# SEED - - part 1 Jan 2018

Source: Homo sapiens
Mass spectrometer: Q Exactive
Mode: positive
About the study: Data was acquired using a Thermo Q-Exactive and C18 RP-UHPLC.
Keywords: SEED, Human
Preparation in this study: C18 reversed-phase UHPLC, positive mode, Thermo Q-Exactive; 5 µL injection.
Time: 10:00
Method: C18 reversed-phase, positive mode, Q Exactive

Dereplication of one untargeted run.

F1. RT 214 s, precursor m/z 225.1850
* 189.1638:999 C14H21+ (2 H2O lost)
* 203.0226:710
* 107.0855:363 C8H11+ (C6H14O2 lost)
* 95.0856:332 C7H11+ (C7H14O2 lost)
* 81.0700:310 C6H9+ (C8H16O2 lost)
* 221.0333:264
* 133.1013:247
* 185.0120:239
* 225.1846:219 precursor
* 93.0699:197 C7H9+ (C7H16O2 lost)
* 147.1170:196 C11H15+ (C3H10O2 lost)
* 109.1012:153 C8H13+ (C6H12O2 lost)
* 159.0330:143
* 161.1326:135 C12H17+ (C2H8O2 lost)
* 162.0076:131
* 119.0856:114 C9H11+ (C5H14O2 lost)
* 163.1485:109 C12H19+ (C2H6O2 lost)
* 105.0699:99 C8H9+ (C6H16O2 lost)
ID: Composition C14H25O2+; not identified further.

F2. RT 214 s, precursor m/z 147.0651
* 101.0598:999 C5H9O2+ (CH2O2 lost)
* 55.0548:349 C4H7+ (C2H4O4 lost)
* 111.0441:300 C6H7O2+ (2 H2O lost)
* 129.0546:269 C6H9O3+ (H2O lost)
* 83.0493:257 C5H7O+ (CH2O2 + H2O lost)
* 124.0149:92
* 59.0496:58 C3H7O+ (C3H4O3 lost)
* 147.0654:54 precursor
* 123.9644:39
* 102.0632:26
* 88.9526:20
ID: Neutral formula C6H10O4 ([M+H]+); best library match adipic acid, SMILES O=C(O)CCCCC(=O)O.

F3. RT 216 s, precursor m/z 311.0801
* 311.0803:999 precursor
* 156.0769:727 C6H10N3O2+ (C6H5NO2S lost)
* 156.0115:605 C6H6NO2S+ (C6H9N3O2 lost)
* 108.0444:313 C6H6NO+
* 245.1033:185 C12H13N4O2+ (H2O2S lost)
* 92.0495:160 C6H6N+
* 218.0233:104 C6H8N3O4S+ (C6H7N lost)
* 155.0690:43
* 173.0584:35
* 230.0797:31
* 127.0503:24 C5H7N2O2+ (C7H8N2O2S lost)
* 110.0599:24 C6H8NO+
* 154.0613:24 C6H8N3O2+ (C6H7NO2S lost)
* 68.0498:19
* 157.0812:18
* 157.0150:17
ID: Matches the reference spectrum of Sulfadimethoxine. Formula C12H14N4O4S, ion [M+H]+, structure COc1cc(NS(=O)(=O)c2ccc(N)cc2)nc(OC)n1. The spectrum does not separate it from Sulfadoxine (COc1ncnc(NS(=O)(=O)c2ccc(N)cc2)c1OC).
